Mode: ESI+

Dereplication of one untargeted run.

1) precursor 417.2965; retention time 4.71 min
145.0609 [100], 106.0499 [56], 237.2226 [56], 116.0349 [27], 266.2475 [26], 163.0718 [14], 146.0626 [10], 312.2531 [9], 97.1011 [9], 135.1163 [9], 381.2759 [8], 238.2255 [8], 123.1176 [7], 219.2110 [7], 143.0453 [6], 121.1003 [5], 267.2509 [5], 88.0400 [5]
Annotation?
Ion C21H41N2O6+, likely [M+H]+ of C21H40N2O6; structure open. Class: Carboxylic acids and derivatives.
Annotated peaks: 381.2759 = C21H37N2O4+ (loss of 2 H2O) | 312.2531 = C18H34NO3+ (loss of C3H7NO3) | 266.2475 = C17H32NO+ (loss of C4H9NO5) | 219.2110 = C16H27+ (loss of C5H14N2O6) | 163.0718 = C5H11N2O4+ | 145.0609 = C5H9N2O3+ | 143.0453 = C5H7N2O3+ | 135.1163 = C10H15+ | 123.1176 = C9H15+ | 116.0349 = C4H6NO3+ | 106.0499 = C3H8NO3+ | 97.1011 = C7H13+ | 88.0400 = C3H6NO2+
Possible structures for C21H40N2O6 [M+H]+ (probability): CCCCCCCCCCCCCC(O)CC(=O)NCC(=O)NC(CO)C(=O)O (in silico), p=15% | CC(C)CCCCCCCCCCC(O)CC(=O)NCC(=O)NC(CO)C(=O)O (in silico), p=6% | none of these, p=79%

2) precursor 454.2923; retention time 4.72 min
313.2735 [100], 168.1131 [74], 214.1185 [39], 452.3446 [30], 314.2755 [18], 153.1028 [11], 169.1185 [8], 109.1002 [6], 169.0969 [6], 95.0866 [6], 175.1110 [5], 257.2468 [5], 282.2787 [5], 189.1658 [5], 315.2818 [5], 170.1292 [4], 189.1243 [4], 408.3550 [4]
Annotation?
lysophosphatidylethanolamine; LPE 16:0; C21H44NO7P; [M+H]+.
Annotated peaks: 313.2735 = C19H37O3+ (loss of C2H8NO4P) | 282.2787 = C18H36NO+ (loss of C3H9O6P) | 175.1110 = C12H15O+ | 95.0866 = C7H11+

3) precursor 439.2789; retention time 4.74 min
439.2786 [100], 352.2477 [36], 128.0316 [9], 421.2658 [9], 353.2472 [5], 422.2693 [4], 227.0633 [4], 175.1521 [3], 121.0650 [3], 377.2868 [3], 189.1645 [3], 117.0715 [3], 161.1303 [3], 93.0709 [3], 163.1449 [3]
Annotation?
Ion C21H40N2NaO6+, likely [M+Na]+ of C21H40N2O6; structure open. Class: Carboxylic acids and derivatives.
Annotated peaks: 439.2786 = C21H40N2NaO6+ precursor | 352.2477 = C20H34NO4+ (loss of CH6NNaO2) | 227.0633 = C7H12N2NaO5+ | 189.1645 = C14H21+ | 163.1449 = C7H19N2O2+ | 128.0316 = C3H7NNaO3+ | 121.0650 = C8H9O+ | 93.0709 = C7H9+
Possible structures for C21H40N2O6 [M+Na]+ (probability): CCCCCCCCCCCCCC(O)CC(=O)NCC(=O)NC(CO)C(=O)O (in silico), p=11% | CC(C)CCCCCCCCCCC(O)CC(=O)NCC(=O)NC(CO)C(=O)O (in silico), p=9% | none of these, p=80%

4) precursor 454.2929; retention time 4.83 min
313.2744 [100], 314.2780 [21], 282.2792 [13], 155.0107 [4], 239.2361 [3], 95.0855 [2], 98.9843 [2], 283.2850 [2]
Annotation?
Lipid: LPE 16:0 (C21H44NO7P, [M+H]+).
Annotated peaks: 313.2744 = C19H37O3+ (loss of C2H8NO4P) | 282.2792 = C18H36NO+ (loss of C3H9O6P) | 155.0107 = C3H8O5P+

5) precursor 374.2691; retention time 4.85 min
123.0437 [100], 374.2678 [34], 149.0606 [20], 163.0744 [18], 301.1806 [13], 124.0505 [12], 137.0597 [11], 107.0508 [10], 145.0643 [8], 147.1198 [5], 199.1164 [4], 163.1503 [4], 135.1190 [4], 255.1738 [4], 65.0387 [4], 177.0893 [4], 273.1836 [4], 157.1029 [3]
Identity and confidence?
The ion is C23H36NO3+. Class: Phenols.
Annotated peaks: 374.2678 = C23H36NO3+ precursor | 301.1806 = C19H25O3+ (loss of C4H11N) | 149.0606 = C9H9O2+ | 145.0643 = C10H9O+ | 137.0597 = C8H9O2+ | 123.0437 = C7H7O2+

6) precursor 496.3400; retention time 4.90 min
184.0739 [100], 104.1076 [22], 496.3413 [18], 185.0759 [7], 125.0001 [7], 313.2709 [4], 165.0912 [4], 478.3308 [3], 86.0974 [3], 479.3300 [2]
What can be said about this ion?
Lipid: LPC 16:0 (C24H50NO7P, [M+H]+).
Annotated peaks: 496.3413 = C24H51NO7P+ precursor | 184.0739 = C5H15NO4P+ | 125.0001 = C2H6O4P+ | 104.1076 = C5H14NO+

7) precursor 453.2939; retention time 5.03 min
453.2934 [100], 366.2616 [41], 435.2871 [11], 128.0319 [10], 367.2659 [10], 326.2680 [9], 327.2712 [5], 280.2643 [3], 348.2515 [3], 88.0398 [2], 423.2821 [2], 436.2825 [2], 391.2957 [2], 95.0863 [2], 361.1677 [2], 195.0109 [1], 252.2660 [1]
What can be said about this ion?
Ion C22H42N2NaO6+, likely [M+Na]+ of C22H42N2O6; structure open. Class: Carboxylic acids and derivatives.
Annotated peaks: 453.2934 = C22H42N2NaO6+ precursor | 423.2821 = C21H40N2NaO5+ (loss of CH2O) | 366.2616 = C19H37NNaO4+ (loss of C3H5NO2) | 348.2515 = C19H35NNaO3+ (loss of C3H7NO3) | 326.2680 = C17H37NNaO3+ (loss of C5H5NO3) | 280.2643 = C18H34NO+ (loss of C4H8NNaO5) | 128.0319 = C3H7NNaO3+ | 95.0863 = C7H11+ | 88.0398 = C3H6NO2+
Possible structures for C22H42N2O6 [M+Na]+ (probability): N-3-hydroxy-13-methyl-hexadecanoyl glycyl-serine, CC(C)CCCCCCCCCCCC(O)CC(=O)NCC(=O)NC(CO)C(=O)O, p=25% | CCCCCCCCCCCCCCC(O)CC(=O)NCC(=O)NC(CO)C(=O)O (in silico), p=6% | CCCC(C)CCCCCCCCCC(O)CC(=O)NCC(=O)NC(CO)C(=O)O, p=4% | none of these, p=65%

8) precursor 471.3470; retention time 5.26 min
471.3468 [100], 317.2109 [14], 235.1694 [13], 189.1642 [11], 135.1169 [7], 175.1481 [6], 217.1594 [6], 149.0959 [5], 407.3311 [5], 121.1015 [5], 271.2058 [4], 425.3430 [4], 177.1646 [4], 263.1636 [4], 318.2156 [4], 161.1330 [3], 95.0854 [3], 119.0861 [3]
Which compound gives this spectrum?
Level 2: enoxolone | C30H46O4 | [M+H]+ | CC1(C(=O)O)CCC2(C)CCC3(C)C(=CC(=O)C4C5(C)CCC(O)C(C)(C)C5CCC43C)C2C1 Could also be CC1(C(=O)O)CCC2(C)CCC3(C)C(=C2C1)CC(=O)C1C2(C)CCC(O)C(C)(C)C2CCC13C.
Annotated peaks: 471.3468 = C30H47O4+ precursor | 425.3430 = C29H45O2+ (loss of CH2O2) | 407.3311 = C29H43O+ (loss of CH2O2 + H2O) | 317.2109 = C20H29O3+ (loss of C10H18O) | 271.2058 = C19H27O+ | 263.1636 = C16H23O3+ | 235.1694 = C15H23O2+ | 217.1594 = C15H21O+ | 189.1642 = C14H21+ | 177.1646 = C13H21+ | 175.1481 = C13H19+ | 161.1330 = C12H17+ | 149.0959 = C10H13O+ | 135.1169 = C10H15+ | 121.1015 = C9H13+ | 119.0861 = C9H11+ | 95.0854 = C7H11+

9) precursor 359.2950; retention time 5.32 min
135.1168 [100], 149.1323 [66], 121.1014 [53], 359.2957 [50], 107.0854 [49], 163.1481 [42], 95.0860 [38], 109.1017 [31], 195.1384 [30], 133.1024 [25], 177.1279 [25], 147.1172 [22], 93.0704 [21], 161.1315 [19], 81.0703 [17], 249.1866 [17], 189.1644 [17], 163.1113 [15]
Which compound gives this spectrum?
The ion is C24H39O2+. Class: Steroids and steroid derivatives.
Annotated peaks: 359.2957 = C24H39O2+ precursor | 195.1384 = C12H19O2+ (loss of C12H20) | 189.1644 = C14H21+ (loss of C10H18O2) | 177.1279 = C12H17O+ (loss of C12H22O) | 163.1481 = C12H19+ (loss of C12H20O2) | 163.1113 = C11H15O+ (loss of C13H24O) | 149.1323 = C11H17+ | 147.1172 = C11H15+ | 135.1168 = C10H15+ | 121.1014 = C9H13+ | 109.1017 = C8H13+ | 107.0854 = C8H11+ | 95.0860 = C7H11+ | 93.0704 = C7H9+ | 81.0703 = C6H9+

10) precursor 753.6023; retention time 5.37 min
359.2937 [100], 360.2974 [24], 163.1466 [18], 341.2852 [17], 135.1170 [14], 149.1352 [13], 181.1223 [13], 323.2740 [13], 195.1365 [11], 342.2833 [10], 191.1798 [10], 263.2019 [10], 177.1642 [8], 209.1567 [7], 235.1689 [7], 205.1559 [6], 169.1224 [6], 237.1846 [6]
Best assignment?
The ion is C48H81O6+. Class: Steroids and steroid derivatives.
Annotated peaks: 359.2937 = C24H39O2+ | 341.2852 = C24H37O+ | 323.2740 = C24H35+ | 263.2019 = C17H27O2+ | 237.1846 = C15H25O2+ | 235.1689 = C15H23O2+ | 191.1798 = C14H23+ | 181.1223 = C11H17O2+ | 177.1642 = C13H21+ | 169.1224 = C10H17O2+ | 135.1170 = C10H15+

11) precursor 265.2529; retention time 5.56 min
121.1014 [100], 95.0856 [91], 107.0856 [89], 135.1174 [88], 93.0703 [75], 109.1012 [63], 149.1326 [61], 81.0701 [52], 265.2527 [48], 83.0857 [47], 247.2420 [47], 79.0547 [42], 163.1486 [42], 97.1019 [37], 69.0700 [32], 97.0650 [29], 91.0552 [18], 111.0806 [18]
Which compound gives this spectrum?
The ion is C18H33O+.
Annotated peaks: 265.2527 = C18H33O+ precursor | 247.2420 = C18H31+ (loss of H2O) | 163.1486 = C12H19+ (loss of C6H14O) | 149.1326 = C11H17+ (loss of C7H16O) | 135.1174 = C10H15+ (loss of C8H18O) | 121.1014 = C9H13+ (loss of C9H20O) | 111.0806 = C7H11O+ (loss of C11H22) | 109.1012 = C8H13+ (loss of C10H20O) | 107.0856 = C8H11+ (loss of C10H22O) | 97.1019 = C7H13+ (loss of C11H20O) | 97.0650 = C6H9O+ (loss of C12H24) | 95.0856 = C7H11+ (loss of C11H22O) | 93.0703 = C7H9+ (loss of C11H24O) | 91.0552 = C7H7+ (loss of C11H26O) | 83.0857 = C6H11+ (loss of C12H22O) | 81.0701 = C6H9+ (loss of C12H24O) | 79.0547 = C6H7+ (loss of C12H26O) | 69.0700 = C5H9+ (loss of C13H24O)

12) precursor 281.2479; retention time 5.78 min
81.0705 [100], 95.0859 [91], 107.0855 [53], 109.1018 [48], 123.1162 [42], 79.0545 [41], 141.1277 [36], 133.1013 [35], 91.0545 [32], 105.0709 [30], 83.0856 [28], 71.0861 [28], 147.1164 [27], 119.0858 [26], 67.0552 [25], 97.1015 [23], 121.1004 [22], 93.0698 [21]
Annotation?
The ion is C18H33O2+. Class: Fatty Acyls.
Annotated peaks: 147.1164 = C11H15+ (loss of C7H18O2) | 141.1277 = C9H17O+ (loss of C9H16O) | 133.1013 = C10H13+ (loss of C8H20O2) | 123.1162 = C9H15+ (loss of C9H18O2) | 121.1004 = C9H13+ (loss of C9H20O2) | 119.0858 = C9H11+ (loss of C9H22O2) | 109.1018 = C8H13+ (loss of C10H20O2) | 107.0855 = C8H11+ (loss of C10H22O2) | 105.0709 = C8H9+ (loss of C10H24O2) | 97.1015 = C7H13+ (loss of C11H20O2) | 95.0859 = C7H11+ (loss of C11H22O2) | 93.0698 = C7H9+ (loss of C11H24O2) | 91.0545 = C7H7+ (loss of C11H26O2) | 83.0856 = C6H11+ (loss of C12H22O2) | 81.0705 = C6H9+ | 79.0545 = C6H7+ | 71.0861 = C5H11+ | 67.0552 = C5H7+

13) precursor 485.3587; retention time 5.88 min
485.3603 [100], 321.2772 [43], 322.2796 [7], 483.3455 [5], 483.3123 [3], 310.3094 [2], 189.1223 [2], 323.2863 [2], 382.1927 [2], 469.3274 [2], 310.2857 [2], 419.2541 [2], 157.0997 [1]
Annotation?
Unassigned.

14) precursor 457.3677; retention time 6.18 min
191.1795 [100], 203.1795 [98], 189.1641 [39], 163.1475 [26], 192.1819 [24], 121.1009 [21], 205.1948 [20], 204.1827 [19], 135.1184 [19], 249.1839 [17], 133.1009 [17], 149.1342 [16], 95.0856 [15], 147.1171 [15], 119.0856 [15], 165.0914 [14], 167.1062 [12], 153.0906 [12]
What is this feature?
The ion is C30H49O3+. Class: Prenol lipids.
Annotated peaks: 205.1948 = C15H25+ | 203.1795 = C15H23+ | 191.1795 = C14H23+ | 189.1641 = C14H21+ | 167.1062 = C10H15O2+ | 165.0914 = C10H13O2+ | 163.1475 = C12H19+ | 153.0906 = C9H13O2+ | 147.1171 = C11H15+ | 133.1009 = C10H13+ | 121.1009 = C9H13+ | 119.0856 = C9H11+ | 95.0856 = C7H11+

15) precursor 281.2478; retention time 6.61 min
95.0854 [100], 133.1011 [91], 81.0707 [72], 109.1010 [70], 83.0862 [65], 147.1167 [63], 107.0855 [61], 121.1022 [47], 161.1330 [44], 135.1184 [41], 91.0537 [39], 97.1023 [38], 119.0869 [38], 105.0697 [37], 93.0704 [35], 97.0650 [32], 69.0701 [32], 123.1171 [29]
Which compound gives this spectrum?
The ion is C18H33O2+. Class: Fatty Acyls.
Annotated peaks: 147.1167 = C11H15+ (loss of C7H18O2) | 133.1011 = C10H13+ (loss of C8H20O2) | 123.1171 = C9H15+ (loss of C9H18O2) | 121.1022 = C9H13+ (loss of C9H20O2) | 109.1010 = C8H13+ (loss of C10H20O2) | 107.0855 = C8H11+ (loss of C10H22O2) | 105.0697 = C8H9+ (loss of C10H24O2) | 97.0650 = C6H9O+ (loss of C12H24O) | 95.0854 = C7H11+ (loss of C11H22O2) | 93.0704 = C7H9+ (loss of C11H24O2) | 91.0537 = C7H7+ (loss of C11H26O2) | 83.0862 = C6H11+ (loss of C12H22O2) | 81.0707 = C6H9+ | 69.0701 = C5H9+

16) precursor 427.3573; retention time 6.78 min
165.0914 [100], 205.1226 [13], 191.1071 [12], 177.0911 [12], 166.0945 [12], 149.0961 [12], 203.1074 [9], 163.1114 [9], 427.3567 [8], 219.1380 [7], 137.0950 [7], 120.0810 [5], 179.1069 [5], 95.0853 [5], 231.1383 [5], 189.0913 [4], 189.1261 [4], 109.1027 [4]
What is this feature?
The ion is C29H47O2+. Class: Prenol lipids.
Annotated peaks: 427.3567 = C29H47O2+ precursor | 231.1383 = C15H19O2+ (loss of C14H28) | 219.1380 = C14H19O2+ | 205.1226 = C13H17O2+ | 203.1074 = C13H15O2+ | 191.1071 = C12H15O2+ | 189.0913 = C12H13O2+ | 179.1069 = C11H15O2+ | 177.0911 = C11H13O2+ | 165.0914 = C10H13O2+ | 163.1114 = C11H15O+ | 149.0961 = C10H13O+ | 95.0853 = C7H11+
Possible structures for C29H46O2 [M+H]+ (probability): CC(C)=CCCC(C)=CCCC(C)CCCC1(C)CCc2c(C)c(O)c(C)c(C)c2O1, p=48% | none of these, p=52%

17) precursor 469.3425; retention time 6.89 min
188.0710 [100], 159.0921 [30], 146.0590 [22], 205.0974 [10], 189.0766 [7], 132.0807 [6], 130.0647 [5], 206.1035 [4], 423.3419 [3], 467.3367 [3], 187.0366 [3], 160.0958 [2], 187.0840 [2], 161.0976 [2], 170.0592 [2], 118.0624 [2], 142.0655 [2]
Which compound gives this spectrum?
The ion is C29H45N2O3+.
Annotated peaks: 205.0974 = C11H13N2O2+ | 188.0710 = C11H10NO2+ | 159.0921 = C10H11N2+ | 132.0807 = C9H10N+ | 130.0647 = C9H8N+

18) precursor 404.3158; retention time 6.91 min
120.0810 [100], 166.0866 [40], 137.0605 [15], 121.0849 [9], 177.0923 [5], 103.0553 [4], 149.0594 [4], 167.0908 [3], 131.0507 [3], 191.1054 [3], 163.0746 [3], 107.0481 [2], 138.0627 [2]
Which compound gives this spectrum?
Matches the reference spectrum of Phe-C16:0. Formula C25H41NO3, ion [M+H]+, structure C(c1ccccc1)C(NC(=O)CCCCCCCCCCCCCCC)C(=O)O. The spectrum does not separate it from FA 16:0 amide of phenylalanine.
Annotated peaks: 166.0866 = C9H12NO2+ | 149.0594 = C9H9O2+ | 120.0810 = C8H10N+ | 103.0553 = C8H7+

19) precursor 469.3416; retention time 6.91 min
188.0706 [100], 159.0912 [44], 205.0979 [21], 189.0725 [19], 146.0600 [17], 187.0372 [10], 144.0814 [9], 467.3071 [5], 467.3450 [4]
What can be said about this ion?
Ion C29H45N2O3+, likely [M+H]+ of C29H44N2O3; structure open.
Annotated peaks: 205.0979 = C11H13N2O2+ | 188.0706 = C11H10NO2+ | 159.0912 = C10H11N2+ | 146.0600 = C9H8NO+ | 144.0814 = C10H10N+

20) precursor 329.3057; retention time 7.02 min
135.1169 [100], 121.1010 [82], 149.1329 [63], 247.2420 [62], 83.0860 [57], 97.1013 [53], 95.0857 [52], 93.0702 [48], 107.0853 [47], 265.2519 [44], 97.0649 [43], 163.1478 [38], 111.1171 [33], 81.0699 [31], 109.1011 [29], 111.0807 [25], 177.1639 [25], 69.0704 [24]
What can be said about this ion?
Ion C20H41O3+, likely [M+H]+ of C20H40O3; structure open.
Annotated peaks: 247.2420 = C18H31+ (loss of C2H10O3) | 177.1639 = C13H21+ (loss of C7H20O3) | 163.1478 = C12H19+ (loss of C8H22O3) | 149.1329 = C11H17+ (loss of C9H24O3) | 135.1169 = C10H15+ (loss of C10H26O3) | 121.1010 = C9H13+ | 111.1171 = C8H15+ | 111.0807 = C7H11O+ | 109.1011 = C8H13+ | 107.0853 = C8H11+ | 97.1013 = C7H13+ | 97.0649 = C6H9O+ | 95.0857 = C7H11+ | 93.0702 = C7H9+ | 83.0860 = C6H11+ | 81.0699 = C6H9+ | 69.0704 = C5H9+
Possible structures for C20H40O3 [M+H]+ (probability): ethyl 18-hydroxyoctadecanoate, CCOC(=O)CCCCCCCCCCCCCCCCCO, p=8% | ethyl 12-hydroxyoctadecanoate, CCCCCCC(O)CCCCCCCCCCC(=O)OCC, p=6% | ethyl 10-hydroxyoctadecanoate, CCCCCCCCC(O)CCCCCCCCC(=O)OCC, p=4% | none of these, p=82%

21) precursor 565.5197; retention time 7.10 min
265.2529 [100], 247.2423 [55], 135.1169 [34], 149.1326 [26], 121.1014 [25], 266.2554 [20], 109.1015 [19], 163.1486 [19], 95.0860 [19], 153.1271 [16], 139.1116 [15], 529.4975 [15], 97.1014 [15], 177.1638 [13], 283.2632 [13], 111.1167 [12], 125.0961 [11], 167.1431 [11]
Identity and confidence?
The ion is C36H69O4+. Class: Fatty Acyls.
Annotated peaks: 529.4975 = C36H65O2+ (loss of 2 H2O) | 283.2632 = C18H35O2+ | 265.2529 = C18H33O+ | 247.2423 = C18H31+ | 177.1638 = C13H21+ | 167.1431 = C11H19O+ | 163.1486 = C12H19+ | 153.1271 = C10H17O+ | 149.1326 = C11H17+ | 139.1116 = C9H15O+ | 135.1169 = C10H15+ | 125.0961 = C8H13O+ | 121.1014 = C9H13+ | 111.1167 = C8H15+ | 109.1015 = C8H13+ | 97.1014 = C7H13+ | 95.0860 = C7H11+

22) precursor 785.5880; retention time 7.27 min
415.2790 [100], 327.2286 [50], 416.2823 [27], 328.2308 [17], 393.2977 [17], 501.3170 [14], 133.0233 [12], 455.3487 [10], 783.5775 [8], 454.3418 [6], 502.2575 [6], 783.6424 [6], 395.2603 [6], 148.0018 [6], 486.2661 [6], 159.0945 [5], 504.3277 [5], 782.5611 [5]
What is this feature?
No annotation.

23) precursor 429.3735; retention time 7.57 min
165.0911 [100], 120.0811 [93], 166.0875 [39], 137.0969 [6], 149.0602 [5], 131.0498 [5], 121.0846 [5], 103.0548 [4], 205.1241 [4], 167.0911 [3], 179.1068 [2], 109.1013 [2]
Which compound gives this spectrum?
No confident match or formula.

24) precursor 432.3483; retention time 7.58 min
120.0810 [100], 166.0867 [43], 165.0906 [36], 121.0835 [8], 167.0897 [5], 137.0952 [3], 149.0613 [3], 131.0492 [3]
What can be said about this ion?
Level 2: C27H45NO3 | [M+H]+ | CCCCCCCCCCCCCCCCCC(=O)NC(Cc1ccccc1)C(=O)O Chain isomers are possible.
Annotated peaks: 166.0867 = C9H12NO2+ | 131.0492 = C9H7O+ | 120.0810 = C8H10N+

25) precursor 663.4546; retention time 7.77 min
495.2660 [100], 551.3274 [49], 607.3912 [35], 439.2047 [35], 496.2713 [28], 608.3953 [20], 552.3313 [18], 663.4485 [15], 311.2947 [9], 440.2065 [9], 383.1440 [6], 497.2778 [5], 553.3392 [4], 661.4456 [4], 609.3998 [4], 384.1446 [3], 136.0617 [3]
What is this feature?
C42H63O4P, seen as [M+H]+. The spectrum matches Tris(2,4-di-tert-butylphenyl)phosphate, CC(C)(C)c1ccc(OP(=O)(Oc2ccc(C(C)(C)C)cc2C(C)(C)C)Oc2ccc(C(C)(C)C)cc2C(C)(C)C)c(C(C)(C)C)c1 (MSI level 2). Compound class: Organic phosphoric acids and derivatives.
Annotated peaks: 607.3912 = C38H56O4P+ (loss of C4H8) | 551.3274 = C34H48O4P+ (loss of C8H16) | 495.2660 = C30H40O4P+ (loss of C12H24) | 439.2047 = C26H32O4P+

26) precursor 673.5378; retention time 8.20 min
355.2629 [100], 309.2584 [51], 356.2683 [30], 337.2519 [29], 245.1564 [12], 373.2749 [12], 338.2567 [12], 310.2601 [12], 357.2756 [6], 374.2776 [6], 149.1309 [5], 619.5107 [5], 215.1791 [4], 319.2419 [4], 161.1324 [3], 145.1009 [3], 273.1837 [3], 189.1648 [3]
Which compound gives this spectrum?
Ion C42H73O6+, likely [M+H]+ of C42H72O6; structure open. Class: Steroids and steroid derivatives.
Annotated peaks: 619.5107 = C42H67O3+ (loss of 3 H2O) | 373.2749 = C24H37O3+ | 355.2629 = C24H35O2+ | 337.2519 = C24H33O+ | 319.2419 = C24H31+ | 309.2584 = C23H33+ | 215.1791 = C16H23+
Possible structures for C42H72O6 [M+H]+ (probability): CCCCCCC(O)CCCCCCCCCCC(=O)OC1CCC2(C)C(CCC3C2CC(=O)C2(C)C(C(C)CCC(=O)O)CCC32)C1 (in silico), p=9% | CCCCCCCCC=CCCCCCCCC(=O)OC1CCC2(C)C(C1)CC(O)C1C2CC(O)C2(C)C(C(C)CCC(=O)O)CCC12, p=7% | none of these, p=84%

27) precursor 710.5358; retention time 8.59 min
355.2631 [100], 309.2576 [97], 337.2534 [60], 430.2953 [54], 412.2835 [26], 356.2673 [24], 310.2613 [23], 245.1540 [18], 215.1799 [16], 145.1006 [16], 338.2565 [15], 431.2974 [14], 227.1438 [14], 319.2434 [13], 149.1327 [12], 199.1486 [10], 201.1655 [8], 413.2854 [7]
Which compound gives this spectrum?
Ion C44H72NO6+, likely [M+H]+ of C44H71NO6; structure open. Class: Steroids and steroid derivatives.
Annotated peaks: 430.2953 = C26H40NO4+ | 412.2835 = C23H40O6+• | 355.2631 = C24H35O2+ | 337.2534 = C24H33O+ | 319.2434 = C24H31+ | 309.2576 = C23H33+ | 245.1540 = C16H21O2+ | 227.1438 = C16H19O+ | 215.1799 = C16H23+ | 199.1486 = C15H19+ | 149.1327 = C11H17+ | 145.1006 = C11H13+
Possible structures for C44H71NO6 [M+H]+ (probability): CCCCCC=CCC=CCCCCCCCC(=O)OC1CCC2(C)C(CCC3C2CC(=O)C2(C)C(C(C)CCC(=O)NCC(=O)O)CCC32)C1 (in silico), p=21% | none of these, p=79%

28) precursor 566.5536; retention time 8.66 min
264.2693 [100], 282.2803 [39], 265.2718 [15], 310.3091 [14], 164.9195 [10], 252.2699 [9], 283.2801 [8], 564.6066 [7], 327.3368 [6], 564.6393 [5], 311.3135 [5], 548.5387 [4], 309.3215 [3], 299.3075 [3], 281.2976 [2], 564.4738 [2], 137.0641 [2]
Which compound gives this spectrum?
Level 3: Cer 18:1;O2/18:0 | C36H71NO3 | [M+H]+.
Annotated peaks: 282.2803 = C18H36NO+ | 264.2693 = C18H34N+ | 252.2699 = C17H34N+

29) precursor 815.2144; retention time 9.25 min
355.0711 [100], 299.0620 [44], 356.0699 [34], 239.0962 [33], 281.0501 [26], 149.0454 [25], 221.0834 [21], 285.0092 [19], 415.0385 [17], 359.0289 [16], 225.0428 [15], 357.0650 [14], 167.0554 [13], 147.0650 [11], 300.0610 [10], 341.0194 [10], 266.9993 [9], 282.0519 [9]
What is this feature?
Unknown.

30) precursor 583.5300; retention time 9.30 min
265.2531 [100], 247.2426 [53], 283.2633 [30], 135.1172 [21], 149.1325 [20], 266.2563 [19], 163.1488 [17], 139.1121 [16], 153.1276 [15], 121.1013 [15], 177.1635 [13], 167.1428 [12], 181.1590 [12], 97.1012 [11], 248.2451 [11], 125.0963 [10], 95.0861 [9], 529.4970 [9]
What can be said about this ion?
Ion C36H71O5+, likely [M+H]+ of C36H70O5; structure open.
Annotated peaks: 529.4970 = C36H65O2+ (loss of 3 H2O) | 283.2633 = C18H35O2+ | 265.2531 = C18H33O+ | 247.2426 = C18H31+ | 181.1590 = C12H21O+ | 177.1635 = C13H21+ | 167.1428 = C11H19O+ | 163.1488 = C12H19+ | 153.1276 = C10H17O+ | 149.1325 = C11H17+ | 139.1121 = C9H15O+ | 135.1172 = C10H15+ | 125.0963 = C8H13O+ | 121.1013 = C9H13+ | 97.1012 = C7H13+ | 95.0861 = C7H11+
Possible structures for C36H70O5 [M+H]+ (probability): 12-(12-hydroxyoctadecanoyloxy)octadecanoic acid, CCCCCCC(O)CCCCCCCCCCC(=O)OC(CCCCCC)CCCCCCCCCCC(=O)O, p=16% | 12-(7-hydroxyoctadecanoyloxy)octadecanoic acid, CCCCCCCCCCCC(O)CCCCCC(=O)OC(CCCCCC)CCCCCCCCCCC(=O)O, p=5% | 8-hydroxyoctadecanoyl 8-hydroxyoctadecanoate, CCCCCCCCCCC(O)CCCCCCC(=O)OC(=O)CCCCCCC(O)CCCCCCCCCC, p=3% | none of these, p=76%

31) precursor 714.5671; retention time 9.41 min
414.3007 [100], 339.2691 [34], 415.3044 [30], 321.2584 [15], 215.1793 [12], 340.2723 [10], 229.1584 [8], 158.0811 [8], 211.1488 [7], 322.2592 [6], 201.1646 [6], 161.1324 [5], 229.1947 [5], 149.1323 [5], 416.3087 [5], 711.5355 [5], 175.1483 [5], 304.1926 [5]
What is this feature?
Ion C44H76NO6+, likely [M+H]+ of C44H75NO6; structure open. Class: Steroids and steroid derivatives.
Annotated peaks: 414.3007 = C26H40NO3+ | 339.2691 = C24H35O+ | 321.2584 = C24H33+ | 229.1947 = C17H25+ | 229.1584 = C16H21O+ | 215.1793 = C16H23+ | 211.1488 = C16H19+ | 201.1646 = C15H21+ | 175.1483 = C13H19+ | 161.1324 = C12H17+ | 158.0811 = C7H12NO3+ | 149.1323 = C11H17+
Possible structures for C44H75NO6 [M+H]+ (probability): CCCCCCCCC=CCCCCCCCC(=O)OC1CCC2(C)C(CCC3C2CC(O)C2(C)C(C(C)CCC(=O)NCC(=O)O)CCC32)C1 (in silico), p=14% | none of these, p=86%
